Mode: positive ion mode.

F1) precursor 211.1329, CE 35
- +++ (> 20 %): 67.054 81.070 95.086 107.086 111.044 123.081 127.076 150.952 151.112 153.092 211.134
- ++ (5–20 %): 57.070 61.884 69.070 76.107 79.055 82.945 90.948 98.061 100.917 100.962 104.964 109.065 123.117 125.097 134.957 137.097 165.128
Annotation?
C12H19O3+; most likely C12H18O3 as [M+H]+. No structure assigned. Retention 8.6 min.
Peaks: 211.134 C12H19O3+ precursor | 165.128 C11H17O+ loss of CH2O2 | 153.092 C9H13O2+ loss of C3H6O | 151.112 C10H15O+ loss of C2H4O2 | 137.097 C9H13O+ loss of C3H6O2 | 127.076 C7H11O2+ loss of C5H8O | 125.097 C8H13O+ loss of C4H6O2 | 123.117 C9H15+ loss of C3H4O3 | 123.081 C8H11O+ loss of C4H8O2 | 111.044 C6H7O2+ | 109.065 C7H9O+ | 107.086 C8H11+ | 95.086 C7H11+ | 81.070 C6H9+ | 79.055 C6H7+ | 69.070 C5H9+ | 67.054 C5H7+ | 57.070 C4H9+

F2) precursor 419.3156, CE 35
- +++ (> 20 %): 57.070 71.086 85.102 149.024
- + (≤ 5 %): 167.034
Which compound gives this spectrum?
Formula only (level 4): C26H42O4, [M+H]+. Retention 8.6 min.
Peaks: 167.034 C8H7O4+ | 149.024 C8H5O3+ | 85.102 C6H13+ | 71.086 C5H11+ | 57.070 C4H9+

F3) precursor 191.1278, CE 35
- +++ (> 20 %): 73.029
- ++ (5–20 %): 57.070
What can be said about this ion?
C9H19O4+; most likely C9H18O4 as [M+H]+. No structure assigned. Retention 8.6 min.
Peaks: 73.029 C3H5O2+ | 57.070 C4H9+
Ranked candidates for C9H18O4 [M+H]+: 2-(2-butoxyethoxy)ethyl formate, CCCCOCCOCCOC=O: 0.26 | something else: 0.74

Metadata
Species: Vibrio cholerae
Acquired on: Thermo Fusion Orbitrap
Method: rp pos
Genotype: wild type
Material: bacterial cells
Strain: N16961 background
Sample metadata: sample source: Bacterial origin
Project: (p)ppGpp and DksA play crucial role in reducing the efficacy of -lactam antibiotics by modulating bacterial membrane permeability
